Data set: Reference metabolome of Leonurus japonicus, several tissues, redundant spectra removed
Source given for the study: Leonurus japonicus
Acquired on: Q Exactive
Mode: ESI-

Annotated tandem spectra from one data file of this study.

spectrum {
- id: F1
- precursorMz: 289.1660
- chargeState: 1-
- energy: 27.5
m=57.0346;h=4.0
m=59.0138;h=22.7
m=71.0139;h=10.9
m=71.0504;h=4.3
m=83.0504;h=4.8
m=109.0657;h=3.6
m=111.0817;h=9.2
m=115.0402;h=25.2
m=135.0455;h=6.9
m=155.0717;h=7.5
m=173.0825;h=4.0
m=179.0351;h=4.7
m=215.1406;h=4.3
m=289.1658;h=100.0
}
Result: Likely formula C14H26O6 ([M-H]-, ion C14H25O6-).

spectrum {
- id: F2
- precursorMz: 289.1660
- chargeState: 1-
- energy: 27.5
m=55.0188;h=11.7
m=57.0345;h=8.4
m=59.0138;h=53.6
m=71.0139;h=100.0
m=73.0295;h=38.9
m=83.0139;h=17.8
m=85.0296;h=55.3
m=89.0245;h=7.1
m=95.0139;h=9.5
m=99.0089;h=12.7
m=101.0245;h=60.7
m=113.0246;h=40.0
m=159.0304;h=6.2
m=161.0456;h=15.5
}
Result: Likely formula C14H26O6 ([M-H]-, ion C14H25O6-).

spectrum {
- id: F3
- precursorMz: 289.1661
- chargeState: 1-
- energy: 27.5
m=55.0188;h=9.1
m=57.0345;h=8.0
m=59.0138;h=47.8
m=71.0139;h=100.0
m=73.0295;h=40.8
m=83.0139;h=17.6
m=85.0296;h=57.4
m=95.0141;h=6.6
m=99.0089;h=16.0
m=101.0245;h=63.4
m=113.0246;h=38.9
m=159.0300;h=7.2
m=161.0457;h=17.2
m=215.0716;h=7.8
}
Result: Likely formula C14H26O6 ([M-H]-, ion C14H25O6-).

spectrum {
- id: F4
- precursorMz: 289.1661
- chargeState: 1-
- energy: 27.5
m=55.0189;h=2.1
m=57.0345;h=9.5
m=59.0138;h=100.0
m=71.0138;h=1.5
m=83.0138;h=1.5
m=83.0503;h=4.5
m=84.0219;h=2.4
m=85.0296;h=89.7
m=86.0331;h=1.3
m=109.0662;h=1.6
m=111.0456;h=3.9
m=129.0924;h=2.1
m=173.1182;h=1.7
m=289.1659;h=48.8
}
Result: Fragments: 85.0296 C4H5O2-, 59.0138 C2H3O2-. Likely formula C14H26O6 ([M-H]-, ion C14H25O6-).

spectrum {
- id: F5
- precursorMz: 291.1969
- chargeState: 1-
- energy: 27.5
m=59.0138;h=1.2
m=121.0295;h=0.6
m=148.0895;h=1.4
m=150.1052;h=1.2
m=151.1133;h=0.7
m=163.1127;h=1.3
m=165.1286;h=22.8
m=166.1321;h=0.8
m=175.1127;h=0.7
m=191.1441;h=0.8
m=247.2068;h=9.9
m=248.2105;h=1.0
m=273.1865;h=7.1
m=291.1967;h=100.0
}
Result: Fragment formulas: 273.1865 C18H25O2-, 247.2068 C17H27O-, 165.1286 C11H17O-, 163.1127 C11H15O-. Likely formula C18H28O3 ([M-H]-, ion C18H27O3-). Likely class: Fatty Acyls.
Structure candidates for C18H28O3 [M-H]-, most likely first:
0.28 8-[3-oxo-2-[(E)-pent-2-enyl]cyclopenten-1-yl]octanoic acid, CCC=CCC1=C(CCCCCCCC(=O)O)CCC1=O
0.12 10-OPDA, CCC=CCC1C=CC(=O)C1CCCCCCCC(=O)O
0.04 CCCCC=CC1CCC(=O)C1CC=CCCCC(=O)O
0.56 other

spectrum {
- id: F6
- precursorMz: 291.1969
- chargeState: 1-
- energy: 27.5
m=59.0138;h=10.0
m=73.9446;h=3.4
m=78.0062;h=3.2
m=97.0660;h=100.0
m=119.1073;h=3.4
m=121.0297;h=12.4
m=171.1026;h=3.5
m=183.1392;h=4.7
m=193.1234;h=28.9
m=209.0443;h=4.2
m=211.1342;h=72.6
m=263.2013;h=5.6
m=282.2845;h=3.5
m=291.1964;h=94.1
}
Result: Peaks explained: 211.1342 C12H19O3-, 193.1234 C12H17O2-, 121.0297 C7H5O2-, 97.0660 C6H9O-. Composition C18H27O3-; not identified further.

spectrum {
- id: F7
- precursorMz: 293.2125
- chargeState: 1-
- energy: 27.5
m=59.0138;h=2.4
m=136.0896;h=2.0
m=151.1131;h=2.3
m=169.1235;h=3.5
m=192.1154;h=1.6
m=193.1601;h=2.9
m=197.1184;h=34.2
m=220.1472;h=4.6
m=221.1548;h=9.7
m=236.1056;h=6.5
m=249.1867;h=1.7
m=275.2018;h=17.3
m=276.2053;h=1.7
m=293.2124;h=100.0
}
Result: Composition C18H29O3-; not identified further.

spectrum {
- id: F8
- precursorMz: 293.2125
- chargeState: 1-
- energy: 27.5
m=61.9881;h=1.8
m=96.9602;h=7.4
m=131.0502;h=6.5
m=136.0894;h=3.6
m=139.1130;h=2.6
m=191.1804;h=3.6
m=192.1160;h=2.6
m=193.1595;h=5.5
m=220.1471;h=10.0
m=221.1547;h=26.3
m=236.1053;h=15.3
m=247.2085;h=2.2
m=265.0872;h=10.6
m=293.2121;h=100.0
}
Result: Fragment formulas: 221.1547 C14H21O2-, 193.1595 C13H21O-, 191.1804 C14H23-, 131.0502 C9H7O-. Composition C18H29O3-; not identified further.
